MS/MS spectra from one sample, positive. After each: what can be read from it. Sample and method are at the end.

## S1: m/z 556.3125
554.252:8 553.201:4 464.031:3 438.537:4 391.117:4 344.184:5 316.212:3 311.178:16 310.174:73 301.049:4 299.187:3 286.021:3 279.091:3 247.140:9[C9H19N4O4+] 238.033:3 229.164:4 227.109:5 219.147:10[C13H19N2O+] 217.120:5 214.127:20 213.122:100[C10H17N2O3+] 213.090:16[C14H13O2+] 197.129:6[C10H17N2O2+] 195.111:16 195.080:3 177.115:4 167.113:5[C4H15N4O3+] 165.062:4 127.063:6 126.057:10 120.081:14[C8H10N+] 116.072:6 98.063:4
Interpretation: C29H42N5O6+; most likely C29H41N5O6 as [M+H]+. No structure assigned. Class: Polypeptides. Estimated probability 0.94. tR 3.0 min.
Possible structures for C29H41N5O6 [M+H]+ (probability): CC(C)C(NC(=O)C(N)Cc1ccccc1)C(=O)N1CCCC1C(=O)N1CCCC1C(=O)N1CCCC1C(=O)O (in silico), p=0.10; CC(C)C(N)C(=O)NC(Cc1ccccc1)C(=O)N1CCCC1C(=O)N1CCCC1C(=O)N1CCCC1C(=O)O (in silico), p=0.04; other, p=0.86

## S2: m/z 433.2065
292.938:4 275.062:4 246.996:4 229.125:5 212.099:6 211.094:4 206.102:5 205.100:13[C16H13+] 202.131:11 201.122:65[C9H17N2O3+] 189.072:17 188.069:100[C11H10NO2+] 185.128:4[C9H17N2O2+] 183.113:9[C9H15N2O2+] 174.122:4[C7H16N3O2+] 172.942:5 170.042:4 167.023:6 160.078:4 159.089:17 156.123:6 156.094:6 148.067:5 147.061:8 146.056:13[C4H8N3O3+] 144.086:7 141.102:11[C7H13N2O+] 113.120:13 110.023:4[C5H4NO2+]
Interpretation: Tentative composition C21H29N4O6+. Estimated probability 0.61. tR 3.3 min.
Possible structures for C21H28N4O6 [M+H]+ (probability): CC(C)CC(NC(=O)C(N)CC(=O)O)C(=O)NC(Cc1c[nH]c2ccccc12)C(=O)O, p=0.16; CCC(C)C(NC(=O)C(N)CC(=O)O)C(=O)NC(Cc1c[nH]c2ccccc12)C(=O)O, p=0.10; CC(C)CC(N)C(=O)NC(CC(=O)O)C(=O)NC(Cc1c[nH]c2ccccc12)C(=O)O, p=0.10; CC(C)C(N)C(=O)NC(CCC(=O)O)C(=O)NC(Cc1c[nH]c2ccccc12)C(=O)O, p=0.06; CC(C)C(NC(=O)C(N)CCC(=O)O)C(=O)NC(Cc1c[nH]c2ccccc12)C(=O)O, p=0.04; other, p=0.54

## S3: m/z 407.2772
372.259:12 371.255:35[C24H35O3+ loss of 2 H2O] 354.247:20 353.243:100[C24H33O2+ loss of 3 H2O] 336.241:13 335.236:49[C24H31O+ loss of H8O4] 317.226:41[C24H29+ loss of H10O5] 307.240:15[C23H31+] 297.181:11 285.183:10 275.183:8[C14H27O5+] 271.171:12 261.164:9 245.152:13[C16H21O2+] 243.137:16 235.147:28 229.158:8[C16H21O+] 227.143:14 225.164:11 213.163:8[C16H21+] 211.150:15[C16H19+] 209.133:23[C16H17+] 199.148:9[C15H19+] 197.134:12[C15H17+] 193.121:8[C12H17O2+] 189.127:14[C13H17O+] 177.125:10 175.114:17 173.133:14[C13H17+] 169.102:9[C13H13+] 163.109:11 159.116:16[C12H15+] 157.101:13[C12H13+] 147.117:10[C11H15+] 145.101:11[C11H13+] 133.101:13[C10H13+]
Interpretation: The ion is C24H39O5+. Class: Steroids and steroid derivatives. Estimated probability 1.00. tR 4.7 min.

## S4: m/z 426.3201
374.277:5 373.262:7 371.260:6 356.259:27[C23H34NO2+ loss of CH10O3] 355.260:100[C24H35O2+ loss of H9NO3] 353.240:5 319.249:7[C17H35O5+] 303.160:5 287.178:7 283.183:5 263.215:5 262.139:4 261.178:11 255.178:5 254.199:6 247.164:7 245.150:10 241.159:7 228.145:8 228.026:5 227.177:11[C17H23+] 227.154:7 215.183:7 214.150:6 213.163:11[C16H21+] 201.174:4 195.141:5 193.120:6 183.117:6[C14H15+] 171.119:5 159.117:12[C12H15+] 149.137:11 147.114:14 145.105:6 133.100:10[C10H13+] 119.085:10[C9H11+]
Interpretation: The ion is C24H44NO5+. Class: Steroids and steroid derivatives. Estimated probability 0.98. tR 5.0 min.

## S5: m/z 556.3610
521.357:8 520.346:25[C33H46NO4+ loss of 2 H2O] 340.269:9 339.267:31[C24H35O+] 322.264:6 321.264:15[C17H37O5+] 321.241:15 311.253:6 277.171:6 265.184:6 264.102:8 254.203:13 216.186:8 215.185:9 213.167:8 211.144:7 203.141:10 202.164:10 201.161:15 190.174:8 189.165:7[C14H21+] 187.148:8[C14H19+] 184.075:9 183.089:14 182.080:100[C9H12NO3+] 177.132:9 175.145:8 166.051:6 165.057:28 163.113:7[C11H15O+] 161.131:13[C12H17+] 147.019:6 137.079:6[C5H13O4+] 136.072:49 125.095:6 107.083:8
Interpretation: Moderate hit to Tyr-CDCA, CC(CCC(=O)NC(Cc1ccc(O)cc1)C(=O)O)C1CCC2C3C(O)CC4CC(O)CCC4(C)C3CCC12C; C33H49NO6 as [M+H]+. The formula is firmer than the structure. Could also be Tyr-HDCA (CC(CCC(=O)NC(Cc1ccc(O)cc1)C(=O)O)C1CCC2C3CC(O)C4CC(O)CCC4(C)C3CCC12C). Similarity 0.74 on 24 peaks. tR 5.3 min.

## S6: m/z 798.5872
447.240:5[C25H35O7+] 414.267:3 413.263:23[C26H37O4+] 408.309:6[C24H42NO4+] 393.286:3 392.285:20 391.283:76[C24H39O4+] 375.278:4 374.275:28 373.272:100[C24H37O3+] 357.268:2 356.265:21 355.261:85[C24H35O2+] 338.256:4 337.252:18[C24H33O+] 319.239:2
Interpretation: The ion is C48H80NO8+. This ion alone may not settle the call. Estimated probability 0.93. tR 5.3 min.

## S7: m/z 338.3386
321.313:46[C22H41O+ loss of NH3] 320.332:17 303.300:46 296.331:31[C20H42N+ loss of C2H2O] 261.254:15 237.223:13 233.224:13 226.213:13 212.200:18[C13H26NO+] 205.192:17 198.186:29[C12H24NO+] 184.171:17[C11H22NO+] 177.163:32[C13H21+] 170.155:13[C10H20NO+] 167.142:26[C11H19O+] 163.146:40[C12H19+] 156.135:16 153.131:20 149.133:62[C11H17+] 139.110:28 137.133:21[C10H17+] 135.117:91[C10H15+] 128.106:36[C7H14NO+] 125.098:20 123.115:17 121.100:63[C9H13+] 114.093:61[C6H12NO+] 111.118:40[C8H15+] 111.081:41 109.101:60[C8H13+] 107.085:60[C8H11+] 100.075:40[C5H10NO+] 97.102:100[C7H13+] 97.066:46 96.091:14 95.085:39[C7H11+]
Interpretation: C22H43NO, [M+H]+: FA 22:1 amide or an isomer (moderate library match). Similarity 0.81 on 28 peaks. tR 8.3 min.

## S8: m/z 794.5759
784.568:2 783.576:8 782.572:17 773.503:3 761.581:2 760.593:5 760.529:2 749.511:3 724.502:3 723.492:9[C41H72O8P+ loss of C4H9N] 653.553:4 649.509:3 600.506:3 599.508:5[C39H67O4+] 185.074:7 184.073:100[C5H15NO4P+] 146.982:16
Interpretation: Tentative composition C45H81NO8P+. tR 8.7 min.

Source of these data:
Source given for the study: animalia
Instrument: maXis
Preparation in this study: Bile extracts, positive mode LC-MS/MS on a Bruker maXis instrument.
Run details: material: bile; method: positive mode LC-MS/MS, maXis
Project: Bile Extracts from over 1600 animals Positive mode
